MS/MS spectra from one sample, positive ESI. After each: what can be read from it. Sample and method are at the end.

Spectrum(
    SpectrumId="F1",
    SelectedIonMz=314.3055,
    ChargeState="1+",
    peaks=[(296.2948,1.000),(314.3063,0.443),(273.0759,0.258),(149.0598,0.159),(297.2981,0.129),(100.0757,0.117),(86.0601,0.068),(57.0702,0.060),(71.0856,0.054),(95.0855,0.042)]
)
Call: Likely formula C19H39NO2 ([M+H]+, ion C19H40NO2+). Confidence 0.85. Eluted at 6.4 min.
Fragment ions: 314.3063 C19H40NO2+ (precursor); 296.2948 C19H38NO+; 100.0757 C5H10NO+; 95.0855 C7H11+; 86.0601 C4H8NO+; 71.0856 C5H11+; 57.0702 C4H9+

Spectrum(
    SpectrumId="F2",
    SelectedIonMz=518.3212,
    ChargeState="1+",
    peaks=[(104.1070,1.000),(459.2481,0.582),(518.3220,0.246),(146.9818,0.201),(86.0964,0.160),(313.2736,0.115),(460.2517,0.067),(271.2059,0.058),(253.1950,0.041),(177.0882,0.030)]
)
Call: LPC 16:0, C24H50NO7P, [M+Na]+ (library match). Belongs to lysophosphatidylcholine. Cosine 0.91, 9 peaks. Eluted at 6.4 min.
Fragment ions: 518.3220 C24H50NNaO7P+ (precursor); 459.2481 C21H41NaO7P+; 313.2736 C19H37O3+; 146.9818 C2H5NaO4P+; 104.1070 C5H14NO+; 86.0964 C5H12N+

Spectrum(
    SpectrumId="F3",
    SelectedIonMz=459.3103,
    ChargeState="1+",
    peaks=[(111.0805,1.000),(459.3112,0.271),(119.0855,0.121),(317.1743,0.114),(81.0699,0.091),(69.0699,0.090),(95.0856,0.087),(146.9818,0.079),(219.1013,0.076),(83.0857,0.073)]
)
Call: Ion formula C28H43O5+; adduct and structure open. Confidence 0.99. Eluted at 6.4 min.
Fragment ions: 459.3112 C28H43O5+ (precursor); 317.1743 C19H25O4+; 219.1013 C13H15O3+; 119.0855 C9H11+; 111.0805 C7H11O+; 95.0856 C7H11+; 83.0857 C6H11+; 81.0699 C6H9+; 69.0699 C5H9+

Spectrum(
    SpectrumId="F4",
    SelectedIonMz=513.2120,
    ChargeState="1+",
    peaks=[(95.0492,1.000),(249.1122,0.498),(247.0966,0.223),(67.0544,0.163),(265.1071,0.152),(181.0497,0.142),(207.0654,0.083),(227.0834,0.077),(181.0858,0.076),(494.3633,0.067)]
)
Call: Ion formula C28H33O9+; adduct and structure open. Confidence 1.00. Eluted at 6.5 min.
Possible structures for C28H32O9 [M+H]+ (probability): 0.30 Bisvertinolone, CC=CC=CC(=O)C1=C(O)C2(C)C3C(C(=O)C=CC=CC)=C(O)C(C)=C(O)C3(C)OC2(O)C(C)(O)C1=O; 0.70 something else
Fragment ions: 265.1071 C14H17O5+; 249.1122 C14H17O4+; 247.0966 C14H15O4+; 207.0654 C11H11O4+; 181.0858 C10H13O3+; 181.0497 C9H9O4+; 95.0492 C6H7O+; 67.0544 C5H7+

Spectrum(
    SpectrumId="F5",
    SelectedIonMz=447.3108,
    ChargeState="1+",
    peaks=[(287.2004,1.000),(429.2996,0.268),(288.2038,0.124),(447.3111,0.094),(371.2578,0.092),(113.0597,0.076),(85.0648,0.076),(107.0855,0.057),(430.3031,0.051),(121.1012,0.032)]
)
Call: Ion formula C27H43O5+; adduct and structure open. Class: Steroids and steroid derivatives. Confidence 1.00. Eluted at 6.5 min.
Fragment ions: 447.3111 C27H43O5+ (precursor); 429.2996 C27H41O4+; 371.2578 C24H35O3+; 287.2004 C19H27O2+; 113.0597 C6H9O2+; 107.0855 C8H11+; 85.0648 C5H9O+

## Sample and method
Organism or sample type: Alternaria
MS platform: Q Exactive
Study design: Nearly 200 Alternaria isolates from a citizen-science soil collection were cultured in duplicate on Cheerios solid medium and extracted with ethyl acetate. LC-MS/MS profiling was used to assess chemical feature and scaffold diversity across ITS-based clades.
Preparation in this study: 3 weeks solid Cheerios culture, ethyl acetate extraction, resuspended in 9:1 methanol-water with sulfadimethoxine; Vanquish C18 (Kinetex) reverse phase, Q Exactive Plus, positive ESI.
This injection: material: fungal culture extract; time: 3 weeks; extract: ethyl acetate; method: C18 reverse phase, positive ESI, Q Exactive
Study: Chemical and Genetic Fungal Diversity
